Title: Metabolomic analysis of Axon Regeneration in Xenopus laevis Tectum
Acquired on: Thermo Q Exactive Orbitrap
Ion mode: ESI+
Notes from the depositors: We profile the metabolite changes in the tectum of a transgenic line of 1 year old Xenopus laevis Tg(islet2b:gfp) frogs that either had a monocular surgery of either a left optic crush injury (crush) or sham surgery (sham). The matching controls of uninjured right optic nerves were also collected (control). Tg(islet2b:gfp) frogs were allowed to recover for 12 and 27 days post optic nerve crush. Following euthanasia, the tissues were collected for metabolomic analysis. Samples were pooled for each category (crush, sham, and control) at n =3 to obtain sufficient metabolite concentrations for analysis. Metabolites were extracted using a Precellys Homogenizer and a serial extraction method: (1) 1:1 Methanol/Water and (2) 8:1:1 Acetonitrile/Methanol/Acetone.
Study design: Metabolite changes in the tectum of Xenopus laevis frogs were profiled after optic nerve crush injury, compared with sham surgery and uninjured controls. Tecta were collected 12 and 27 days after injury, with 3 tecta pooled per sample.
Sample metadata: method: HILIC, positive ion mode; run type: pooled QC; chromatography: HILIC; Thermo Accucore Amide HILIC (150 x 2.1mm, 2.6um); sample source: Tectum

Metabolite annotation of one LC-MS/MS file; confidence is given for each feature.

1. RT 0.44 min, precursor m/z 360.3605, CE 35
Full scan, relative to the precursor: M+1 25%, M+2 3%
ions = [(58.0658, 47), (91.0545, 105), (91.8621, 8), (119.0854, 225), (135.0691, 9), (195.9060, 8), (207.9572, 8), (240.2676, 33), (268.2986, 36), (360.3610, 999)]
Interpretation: Fragment formulas: 240.2676 C16H34N+, 119.0854 C9H11+, 91.0545 C7H7+, 58.0658 C3H8N+. Likely formula C25H46N ([M]+, ion C25H46N+). Class: Benzene and substituted derivatives.
Possible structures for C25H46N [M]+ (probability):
(4-ethylphenyl)methyl-dimethyl-tetradecylazanium, CCCCCCCCCCCCCC[N+](C)(C)Cc1ccc(CC)cc1 49%
Cetalkonium, CCCCCCCCCCCCCCCC[N+](C)(C)Cc1ccccc1 13%
not listed 38%

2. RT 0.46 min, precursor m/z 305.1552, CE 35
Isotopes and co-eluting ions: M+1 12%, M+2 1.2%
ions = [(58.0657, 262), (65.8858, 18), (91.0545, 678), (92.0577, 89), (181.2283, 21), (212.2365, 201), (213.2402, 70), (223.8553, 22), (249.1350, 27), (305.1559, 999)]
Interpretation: Unassigned.

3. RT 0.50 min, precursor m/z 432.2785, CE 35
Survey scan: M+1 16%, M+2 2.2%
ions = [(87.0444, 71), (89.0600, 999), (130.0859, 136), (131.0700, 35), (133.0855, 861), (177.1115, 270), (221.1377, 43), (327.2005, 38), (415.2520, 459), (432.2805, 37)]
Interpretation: Fragments: 177.1115 C8H17O4+, 133.0855 C6H13O3+, 89.0600 C4H9O2+, 87.0444 C4H7O2+. Nonaethylene glycol, OCCOCCOCCOCCOCCOCCOCCOCCOCCO or a close isomer (C18H38O10, [M+NH4]+). Class: Organooxygen compounds.
Possible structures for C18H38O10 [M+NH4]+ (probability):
Nonaethylene glycol, OCCOCCOCCOCCOCCOCCOCCOCCOCCO 44%
not listed 56%

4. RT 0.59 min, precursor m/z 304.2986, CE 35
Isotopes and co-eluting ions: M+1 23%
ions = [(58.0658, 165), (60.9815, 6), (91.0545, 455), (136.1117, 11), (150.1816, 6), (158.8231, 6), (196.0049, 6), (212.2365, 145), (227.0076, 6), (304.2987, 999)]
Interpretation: Benzododecinium, CCCCCCCCCCCC[N+](C)(C)Cc1ccccc1 or a close isomer (C21H38N, [M]+). Class: Benzene and substituted derivatives.
Possible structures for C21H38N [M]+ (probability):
Benzododecinium, CCCCCCCCCCCC[N+](C)(C)Cc1ccccc1 97%
not listed 3%

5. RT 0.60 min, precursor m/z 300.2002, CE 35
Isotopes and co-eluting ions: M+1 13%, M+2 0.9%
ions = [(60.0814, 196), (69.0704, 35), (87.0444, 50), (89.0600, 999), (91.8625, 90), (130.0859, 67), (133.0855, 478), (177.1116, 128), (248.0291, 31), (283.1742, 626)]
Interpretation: Peaks explained: 283.1742 C12H27O7+, 133.0855 C6H13O3+, 89.0600 C4H9O2+, 87.0444 C4H7O2+. C12H26O7, seen as [M+NH4]+; assigned to Hexaethylene glycol, OCCOCCOCCOCCOCCOCCO. Class: Organooxygen compounds.
Possible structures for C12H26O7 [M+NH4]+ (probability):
Hexaethylene glycol, OCCOCCOCCOCCOCCOCCO 91%
not listed 9%

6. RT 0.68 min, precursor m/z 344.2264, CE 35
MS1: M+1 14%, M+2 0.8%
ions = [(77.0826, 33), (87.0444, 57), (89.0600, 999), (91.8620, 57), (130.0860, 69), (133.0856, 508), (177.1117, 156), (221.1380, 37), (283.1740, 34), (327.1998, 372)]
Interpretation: C14H30O8, seen as [M+NH4]+; assigned to heptaethylene glycol, OCCOCCOCCOCCOCCOCCOCCO. Class: Organooxygen compounds.
Possible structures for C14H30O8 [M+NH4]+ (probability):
heptaethylene glycol, OCCOCCOCCOCCOCCOCCOCCO 94%
not listed 6%

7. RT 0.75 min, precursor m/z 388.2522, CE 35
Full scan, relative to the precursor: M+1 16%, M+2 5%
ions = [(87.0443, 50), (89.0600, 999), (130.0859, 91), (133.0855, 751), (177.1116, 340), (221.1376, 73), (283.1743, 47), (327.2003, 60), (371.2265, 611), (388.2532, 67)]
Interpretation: Main product ions: 133.0855 C6H13O3+, 89.0600 C4H9O2+. Octaethylene glycol, OCCOCCOCCOCCOCCOCCOCCOCCO or a close isomer (C16H34O9, [M+NH4]+). Class: Organooxygen compounds.
Possible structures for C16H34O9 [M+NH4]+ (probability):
Octaethylene glycol, OCCOCCOCCOCCOCCOCCOCCOCCO 45%
not listed 55%

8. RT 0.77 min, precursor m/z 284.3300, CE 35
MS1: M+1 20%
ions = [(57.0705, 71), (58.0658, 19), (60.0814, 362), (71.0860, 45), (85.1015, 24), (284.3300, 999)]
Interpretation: Likely formula C19H42N ([M]+, ion C19H42N+). Class: Organonitrogen compounds.
Possible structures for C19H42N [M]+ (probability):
cetrimonium, CCCCCCCCCCCCCCCC[N+](C)(C)C 14%
not listed 86%

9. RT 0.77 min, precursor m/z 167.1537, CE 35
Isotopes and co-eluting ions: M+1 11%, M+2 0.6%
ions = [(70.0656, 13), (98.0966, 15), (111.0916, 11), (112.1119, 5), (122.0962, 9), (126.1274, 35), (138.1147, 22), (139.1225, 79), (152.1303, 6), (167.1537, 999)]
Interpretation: Ion formula C10H19N2+; adduct and structure open.

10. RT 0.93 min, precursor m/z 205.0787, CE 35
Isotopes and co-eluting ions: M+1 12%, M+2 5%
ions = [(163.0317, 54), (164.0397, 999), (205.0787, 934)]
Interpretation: Ion formula C11H13N2S+; adduct and structure open.

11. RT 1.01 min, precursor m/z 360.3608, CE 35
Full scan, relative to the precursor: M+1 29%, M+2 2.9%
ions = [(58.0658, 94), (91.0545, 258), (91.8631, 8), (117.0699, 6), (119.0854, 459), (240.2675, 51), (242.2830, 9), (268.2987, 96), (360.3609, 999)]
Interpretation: Fragments: 268.2987 C18H38N+, 119.0854 C9H11+, 91.0545 C7H7+, 58.0658 C3H8N+. Likely formula C25H46N ([M]+, ion C25H46N+). Class: Benzene and substituted derivatives.
Possible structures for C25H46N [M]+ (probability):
(4-ethylphenyl)methyl-dimethyl-tetradecylazanium, CCCCCCCCCCCCCC[N+](C)(C)Cc1ccc(CC)cc1 49%
Cetalkonium, CCCCCCCCCCCCCCCC[N+](C)(C)Cc1ccccc1 13%
not listed 38%

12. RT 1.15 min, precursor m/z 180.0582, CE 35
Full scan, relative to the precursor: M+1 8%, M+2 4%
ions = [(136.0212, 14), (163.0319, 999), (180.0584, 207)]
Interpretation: Ion formula C8H10N3S+; adduct and structure open.

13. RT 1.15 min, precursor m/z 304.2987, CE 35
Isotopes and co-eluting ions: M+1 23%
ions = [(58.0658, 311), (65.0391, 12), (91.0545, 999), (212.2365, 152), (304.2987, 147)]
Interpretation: Benzododecinium, CCCCCCCCCCCC[N+](C)(C)Cc1ccccc1 or a close isomer (C21H38N, [M]+). Class: Benzene and substituted derivatives.
Possible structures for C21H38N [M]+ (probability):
Benzododecinium, CCCCCCCCCCCC[N+](C)(C)Cc1ccccc1 97%
not listed 3%

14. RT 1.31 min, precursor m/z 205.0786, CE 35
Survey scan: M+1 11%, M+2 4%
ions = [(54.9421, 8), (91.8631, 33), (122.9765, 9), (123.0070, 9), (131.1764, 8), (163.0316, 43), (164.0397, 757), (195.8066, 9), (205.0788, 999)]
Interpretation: Ion formula C11H13N2S+; adduct and structure open.

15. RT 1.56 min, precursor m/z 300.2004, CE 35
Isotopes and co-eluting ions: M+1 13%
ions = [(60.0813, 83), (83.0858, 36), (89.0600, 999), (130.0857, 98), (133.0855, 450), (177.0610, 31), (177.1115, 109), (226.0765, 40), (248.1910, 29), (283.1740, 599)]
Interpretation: C12H26O7, seen as [M+NH4]+; assigned to Hexaethylene glycol, OCCOCCOCCOCCOCCOCCO. Class: Organooxygen compounds.
Possible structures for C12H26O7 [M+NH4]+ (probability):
Hexaethylene glycol, OCCOCCOCCOCCOCCOCCO 92%
not listed 8%

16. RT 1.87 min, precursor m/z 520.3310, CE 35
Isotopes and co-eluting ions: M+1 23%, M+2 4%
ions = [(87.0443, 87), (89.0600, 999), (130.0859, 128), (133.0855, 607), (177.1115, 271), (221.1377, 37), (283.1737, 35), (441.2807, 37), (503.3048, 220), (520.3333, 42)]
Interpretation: Assigned ions: 133.0855 C6H13O3+, 89.0600 C4H9O2+. Ion formula C22H50NO12+; adduct and structure open. Class: Organooxygen compounds.

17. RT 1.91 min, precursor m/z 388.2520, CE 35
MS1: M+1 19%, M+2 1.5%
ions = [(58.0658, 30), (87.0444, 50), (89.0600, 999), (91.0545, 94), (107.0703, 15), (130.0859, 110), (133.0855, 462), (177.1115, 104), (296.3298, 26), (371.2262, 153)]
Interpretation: Octaethylene glycol, OCCOCCOCCOCCOCCOCCOCCOCCO or a close isomer (C16H34O9, [M+NH4]+). Class: Organooxygen compounds.
Possible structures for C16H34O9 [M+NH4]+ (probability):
Octaethylene glycol, OCCOCCOCCOCCOCCOCCOCCOCCO 45%
not listed 55%

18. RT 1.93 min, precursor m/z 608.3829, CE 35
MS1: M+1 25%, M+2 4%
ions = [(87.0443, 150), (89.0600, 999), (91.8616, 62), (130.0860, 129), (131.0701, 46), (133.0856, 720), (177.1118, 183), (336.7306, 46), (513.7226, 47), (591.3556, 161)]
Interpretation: Assigned ions: 177.1118 C8H17O4+, 133.0856 C6H13O3+, 89.0600 C4H9O2+. Ion formula C26H58NO14+; adduct and structure open. Class: Organooxygen compounds.

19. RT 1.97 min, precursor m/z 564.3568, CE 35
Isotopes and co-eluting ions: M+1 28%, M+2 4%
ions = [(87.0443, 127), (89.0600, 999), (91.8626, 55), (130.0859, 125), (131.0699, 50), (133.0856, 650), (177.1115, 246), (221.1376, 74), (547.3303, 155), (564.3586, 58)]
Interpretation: Main product ions: 133.0856 C6H13O3+, 89.0600 C4H9O2+. Ion formula C24H54NO13+; adduct and structure open. Class: Organooxygen compounds.

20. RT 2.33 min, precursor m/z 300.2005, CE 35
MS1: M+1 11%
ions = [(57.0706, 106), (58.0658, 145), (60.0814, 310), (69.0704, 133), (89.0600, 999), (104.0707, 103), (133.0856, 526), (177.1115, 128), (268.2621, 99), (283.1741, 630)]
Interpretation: Ion formula C12H30NO7+; adduct and structure open. Class: Organooxygen compounds.

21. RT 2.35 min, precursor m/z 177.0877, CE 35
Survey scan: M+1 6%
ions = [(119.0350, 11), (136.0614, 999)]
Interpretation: Ion formula C7H9N6+; adduct and structure open.

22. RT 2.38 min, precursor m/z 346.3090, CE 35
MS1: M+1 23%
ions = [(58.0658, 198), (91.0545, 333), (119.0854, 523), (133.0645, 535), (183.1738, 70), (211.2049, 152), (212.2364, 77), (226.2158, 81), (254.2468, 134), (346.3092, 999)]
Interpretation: Ion formula C23H40NO+; adduct and structure open. Class: Benzene and substituted derivatives.
Possible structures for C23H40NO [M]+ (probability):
CCCCCCCCCCCC(=O)CC[N+](C)(C)Cc1ccccc1 (in silico) 19%
not listed 81%

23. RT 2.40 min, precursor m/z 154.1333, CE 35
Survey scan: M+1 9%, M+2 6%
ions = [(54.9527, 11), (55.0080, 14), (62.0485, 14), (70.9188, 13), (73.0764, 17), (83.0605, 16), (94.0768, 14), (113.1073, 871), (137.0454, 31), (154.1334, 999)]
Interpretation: Ion formula C8H16N3+; adduct and structure open.

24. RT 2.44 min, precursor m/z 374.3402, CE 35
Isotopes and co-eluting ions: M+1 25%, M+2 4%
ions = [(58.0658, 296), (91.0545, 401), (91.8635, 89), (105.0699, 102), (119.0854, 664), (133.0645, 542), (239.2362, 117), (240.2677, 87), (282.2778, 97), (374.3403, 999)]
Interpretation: Ion formula C25H44NO+; adduct and structure open.

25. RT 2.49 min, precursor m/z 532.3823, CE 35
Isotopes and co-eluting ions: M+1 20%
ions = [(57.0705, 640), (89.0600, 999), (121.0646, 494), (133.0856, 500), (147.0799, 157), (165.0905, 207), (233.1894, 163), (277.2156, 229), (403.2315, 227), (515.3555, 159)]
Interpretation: Likely formula C28H50O8 ([M+NH4]+, ion C28H54NO8+). Class: Benzene and substituted derivatives.
Possible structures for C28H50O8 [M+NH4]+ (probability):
CC(C)(C)CC(C)(C)c1ccc(OCCOCCOCCOCCOCCOCCOCCO)cc1 59%
not listed 41%

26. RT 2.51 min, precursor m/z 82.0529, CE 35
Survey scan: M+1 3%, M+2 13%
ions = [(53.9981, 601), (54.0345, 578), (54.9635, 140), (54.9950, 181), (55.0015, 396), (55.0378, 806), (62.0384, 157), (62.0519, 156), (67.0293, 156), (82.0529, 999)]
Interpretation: Unknown.

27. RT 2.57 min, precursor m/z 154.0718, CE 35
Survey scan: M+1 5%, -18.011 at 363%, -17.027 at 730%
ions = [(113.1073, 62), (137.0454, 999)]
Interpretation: Ion formula C5H8N5O+; adduct and structure open.
Possible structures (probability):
2-amino-1,2,3,8-tetrahydropurin-6-one, NC1NC(=O)C2=NCN=C2N1 as [M+H]+ 13%
Hypoxanthine, Oc1ncnc2nc[nH]c12 as [M+NH4]+ 7%
not listed 80%

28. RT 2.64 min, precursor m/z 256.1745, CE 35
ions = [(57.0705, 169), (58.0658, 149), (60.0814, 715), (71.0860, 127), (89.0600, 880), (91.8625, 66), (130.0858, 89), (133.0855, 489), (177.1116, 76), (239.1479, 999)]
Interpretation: Ion formula C10H26NO6+; adduct and structure open. Class: Organooxygen compounds.

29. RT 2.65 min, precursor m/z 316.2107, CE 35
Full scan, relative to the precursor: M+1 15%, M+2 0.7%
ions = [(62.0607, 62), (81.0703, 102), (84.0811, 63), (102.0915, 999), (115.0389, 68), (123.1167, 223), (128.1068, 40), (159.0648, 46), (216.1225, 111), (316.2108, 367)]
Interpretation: Fragment formulas: 216.1225 C10H18NO4+, 123.1167 C9H15+, 102.0915 C5H12NO+. Likely formula C16H29NO5 ([M+H]+, ion C16H30NO5+). Class: Fatty Acyls.
Possible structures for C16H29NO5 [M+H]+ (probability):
COC(=O)CCC(=O)OCCN1C(C)(C)CC(O)CC1(C)C 11%
CC1(C)CC(OC(=O)CCCC(=O)O)CC(C)(C)N1CCO (in silico) 3%
COC(=O)CCC(=O)OC1CC(C)(C)N(CCO)C(C)(C)C1 (in silico) 3%
not listed 83%

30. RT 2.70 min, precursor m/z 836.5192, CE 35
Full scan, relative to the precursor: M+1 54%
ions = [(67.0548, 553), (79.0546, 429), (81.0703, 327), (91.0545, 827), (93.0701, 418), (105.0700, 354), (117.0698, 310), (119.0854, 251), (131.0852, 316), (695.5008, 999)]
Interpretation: Fragments: 91.0545 C7H7+, 79.0546 C6H7+, 67.0548 C5H7+. Lipid: PE 44:12 (C49H74NO8P, [M+H]+).
